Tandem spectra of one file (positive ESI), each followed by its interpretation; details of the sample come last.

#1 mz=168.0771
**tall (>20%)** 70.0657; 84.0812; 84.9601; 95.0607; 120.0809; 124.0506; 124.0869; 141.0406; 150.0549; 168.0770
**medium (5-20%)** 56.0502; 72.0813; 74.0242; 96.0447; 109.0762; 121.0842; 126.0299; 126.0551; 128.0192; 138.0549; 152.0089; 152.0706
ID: Best structure, with high confidence: Spinacine, O=C(O)C1Cc2[nH]cnc2CN1 (C7H9N3O2, [M+H]+). Retention 0.4 min.
Possible structures for C7H9N3O2 [M+H]+ (probability): Spinacine, O=C(O)C1Cc2[nH]cnc2CN1 0.92 | none of these 0.08
Peak assignments: 168.0770 C7H10N3O2+ (precursor) | 126.0551 C6H8NO2+ loss of CH2N2 | 126.0299 C4H4N3O2+ loss of C3H6 | 124.0869 C6H10N3+ loss of CO2 | 124.0506 C5H6N3O+ loss of C2H4O | 109.0762 C6H9N2+ loss of CHNO2 | 96.0447 C5H6NO+ loss of C2H4N2O | 95.0607 C5H7N2+ loss of C2H3NO2 | 84.0812 C5H10N+ loss of C2N2O2 | 74.0242 C2H4NO2+ loss of C5H6N2 | 72.0813 C4H10N+ loss of C3N2O2 | 70.0657 C4H8N+ loss of C3H2N2O2 | 56.0502 C3H6N+

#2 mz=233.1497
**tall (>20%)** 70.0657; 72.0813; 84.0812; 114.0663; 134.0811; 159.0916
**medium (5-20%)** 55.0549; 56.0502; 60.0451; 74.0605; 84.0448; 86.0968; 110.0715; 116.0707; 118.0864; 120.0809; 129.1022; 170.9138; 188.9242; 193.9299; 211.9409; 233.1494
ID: Composition C10H21N2O4+; not identified further. Class: Carboxylic acids and derivatives. Retention 0.7 min.
Peak assignments: 134.0811 C5H12NO3+ loss of C5H9NO | 129.1022 C6H13N2O+ | 120.0809 C8H10N+ | 118.0864 C5H12NO2+ | 116.0707 C5H10NO2+ | 86.0968 C5H12N+ | 84.0812 C5H10N+ | 84.0448 C4H6NO+ | 74.0605 C3H8NO+ | 72.0813 C4H10N+ | 70.0657 C4H8N+ | 60.0451 C2H6NO+ | 56.0502 C3H6N+ | 55.0549 C4H7+

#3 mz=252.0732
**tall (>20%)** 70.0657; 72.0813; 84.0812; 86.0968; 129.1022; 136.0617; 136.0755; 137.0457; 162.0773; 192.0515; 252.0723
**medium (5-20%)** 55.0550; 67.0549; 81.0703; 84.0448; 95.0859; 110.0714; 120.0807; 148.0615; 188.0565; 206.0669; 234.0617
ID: Composition C9H10N5O4+; not identified further. Class: Carboxylic acids and derivatives. Retention 0.8 min.
Peak assignments: 252.0723 C9H10N5O4+ (precursor) | 234.0617 C9H8N5O3+ loss of H2O | 206.0669 C8H8N5O2+ loss of CH2O2 | 192.0515 C7H6N5O2+ loss of C2H4O2 | 188.0565 C8H6N5O+ loss of CH2O2 + H2O | 162.0773 C7H8N5+ loss of C2H2O4 | 137.0457 C5H5N4O+ | 110.0714 C5H8N3+ | 84.0448 C4H6NO+ | 81.0703 C6H9+ | 67.0549 C5H7+ | 55.0550 C4H7+

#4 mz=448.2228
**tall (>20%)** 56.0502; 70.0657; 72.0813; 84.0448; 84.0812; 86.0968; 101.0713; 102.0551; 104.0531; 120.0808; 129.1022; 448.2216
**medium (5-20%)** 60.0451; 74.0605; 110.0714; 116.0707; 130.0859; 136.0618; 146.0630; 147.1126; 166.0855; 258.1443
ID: C18H34N5O6S+; most likely C18H33N5O6S as [M+H]+. No structure assigned. Class: Polypeptides. Retention 0.7 min.
Possible structures for C18H33N5O6S [M+H]+ (probability): CSCCC(NC(C)=O)C(=O)NC(CCC(N)=O)C(=O)NC(CCCCN)C(=O)O (in silico) 0.19 | none of these 0.81
Peak assignments: 448.2216 C18H34N5O6S+ (precursor) | 166.0855 C7H10N4O+• | 147.1126 C6H15N2O2+ | 146.0630 C6H12NOS+ | 136.0618 C5H6N5+ | 130.0859 C6H12NO2+ | 129.1022 C6H13N2O+ | 120.0808 C8H10N+ | 116.0707 C5H10NO2+ | 110.0714 C5H8N3+ | 104.0531 C4H10NS+ | 102.0551 C4H8NO2+ | 101.0713 C4H9N2O+ | 86.0968 C5H12N+ | 84.0812 C5H10N+ | 84.0448 C4H6NO+ | 74.0605 C3H8NO+ | 72.0813 C4H10N+ | 70.0657 C4H8N+ | 60.0451 C2H6NO+ | 56.0502 C3H6N+

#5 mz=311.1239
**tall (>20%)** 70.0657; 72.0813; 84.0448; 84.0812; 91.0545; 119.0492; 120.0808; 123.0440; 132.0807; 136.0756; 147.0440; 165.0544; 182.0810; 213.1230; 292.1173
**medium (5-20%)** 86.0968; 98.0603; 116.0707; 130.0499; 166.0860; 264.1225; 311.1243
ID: Best structure, with high confidence: Glutamyltyrosine, NC(CCC(=O)NC(Cc1ccc(O)cc1)C(=O)O)C(=O)O (C14H18N2O6, [M+H]+). Class: Carboxylic acids and derivatives. Retention 0.6 min.
Possible structures for C14H18N2O6 [M+H]+ (probability): Glutamyltyrosine, NC(CCC(=O)NC(Cc1ccc(O)cc1)C(=O)O)C(=O)O 0.91 | none of these 0.09
Peak assignments: 311.1243 C14H19N2O6+ (precursor) | 213.1230 C10H17N2O3+ loss of C4H2O3 | 182.0810 C9H12NO3+ (piece *NC(Cc1ccc(O)cc1)C(=O)O) | 166.0860 C9H12NO2+ | 165.0544 C9H9O3+ (piece *C(Cc1ccc(O)cc1)C(=O)O) | 147.0440 C9H7O2+ | 136.0756 C8H10NO+ tyrosine immonium | 132.0807 C9H10N+ | 130.0499 C5H8NO3+ (piece *C(=O)CCC(N)C(=O)O) | 123.0440 C7H7O2+ | 120.0808 C8H10N+ phenylalanine immonium | 119.0492 C8H7O+ | 116.0707 C5H10NO2+ | 98.0603 C5H8NO+ | 91.0545 C7H7+ benzyl/tropylium | 86.0968 C5H12N+ | 84.0812 C5H10N+ | 84.0448 C4H6NO+ | 72.0813 C4H10N+ | 70.0657 C4H8N+

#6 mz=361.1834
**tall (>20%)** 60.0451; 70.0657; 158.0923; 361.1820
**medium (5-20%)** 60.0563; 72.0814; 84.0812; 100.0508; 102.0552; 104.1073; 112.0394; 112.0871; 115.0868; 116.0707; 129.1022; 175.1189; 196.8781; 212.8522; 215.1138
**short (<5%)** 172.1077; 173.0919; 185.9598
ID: C13H25N6O6+; most likely C13H24N6O6 as [M+H]+. No structure assigned. Class: Polypeptides. Retention 0.3 min.
Peak assignments: 361.1820 C13H25N6O6+ (precursor) | 215.1138 C8H15N4O3+ | 175.1189 C6H15N4O2+ | 173.0919 C7H13N2O3+ | 172.1077 C7H14N3O2+ | 158.0923 C6H12N3O2+ | 129.1022 C6H13N2O+ | 116.0707 C5H10NO2+ | 115.0868 C5H11N2O+ | 112.0871 C5H10N3+ | 112.0394 C5H6NO2+ | 104.1073 C5H14NO+ | 102.0552 C4H8NO2+ | 100.0508 C3H6N3O+ | 84.0812 C5H10N+ | 72.0814 C4H10N+ | 70.0657 C4H8N+ | 60.0451 C2H6NO+

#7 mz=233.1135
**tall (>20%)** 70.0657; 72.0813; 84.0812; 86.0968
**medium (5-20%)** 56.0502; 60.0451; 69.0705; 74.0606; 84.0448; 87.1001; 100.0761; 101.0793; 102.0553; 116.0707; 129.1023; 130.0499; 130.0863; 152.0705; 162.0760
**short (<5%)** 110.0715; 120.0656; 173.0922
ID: C9H17N2O5+; most likely C9H16N2O5 as [M+H]+. No structure assigned. Retention 0.4 min.
Peak assignments: 173.0922 C7H13N2O3+ loss of C2H4O2 | 162.0760 C6H12NO4+ loss of C3H5NO | 152.0705 C8H10NO2+ loss of CH7NO3 | 130.0863 C6H12NO2+ | 130.0499 C5H8NO3+ | 129.1023 C6H13N2O+ | 120.0656 C4H10NO3+ | 116.0707 C5H10NO2+ | 102.0553 C4H8NO2+ | 100.0761 C5H10NO+ | 86.0968 C5H12N+ | 84.0812 C5H10N+ | 84.0448 C4H6NO+ | 74.0606 C3H8NO+ | 72.0813 C4H10N+ | 70.0657 C4H8N+ | 69.0705 C5H9+ | 60.0451 C2H6NO+ | 56.0502 C3H6N+

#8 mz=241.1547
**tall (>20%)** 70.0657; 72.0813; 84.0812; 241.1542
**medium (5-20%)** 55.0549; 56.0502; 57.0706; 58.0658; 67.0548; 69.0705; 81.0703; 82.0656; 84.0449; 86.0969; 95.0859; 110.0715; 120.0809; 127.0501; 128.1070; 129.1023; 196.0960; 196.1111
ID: Composition C12H21N2O3+; not identified further. Retention 0.6 min.
Peak assignments: 241.1542 C12H21N2O3+ (precursor) | 129.1023 C6H13N2O+ | 128.1070 C7H14NO+ | 127.0501 C5H7N2O2+ | 120.0809 C8H10N+ | 95.0859 C7H11+ | 86.0969 C5H12N+ | 84.0812 C5H10N+ | 84.0449 C4H6NO+ | 82.0656 C5H8N+ | 81.0703 C6H9+ | 72.0813 C4H10N+ | 70.0657 C4H8N+ | 69.0705 C5H9+ | 67.0548 C5H7+ | 58.0658 C3H8N+ | 57.0706 C4H9+ | 56.0502 C3H6N+ | 55.0549 C4H7+

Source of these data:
MS platform: Q Exactive Plus
Sample: method: C8 reverse phase, positive mode ddMS2, Q Exactive Plus; run type: pooled QC
Data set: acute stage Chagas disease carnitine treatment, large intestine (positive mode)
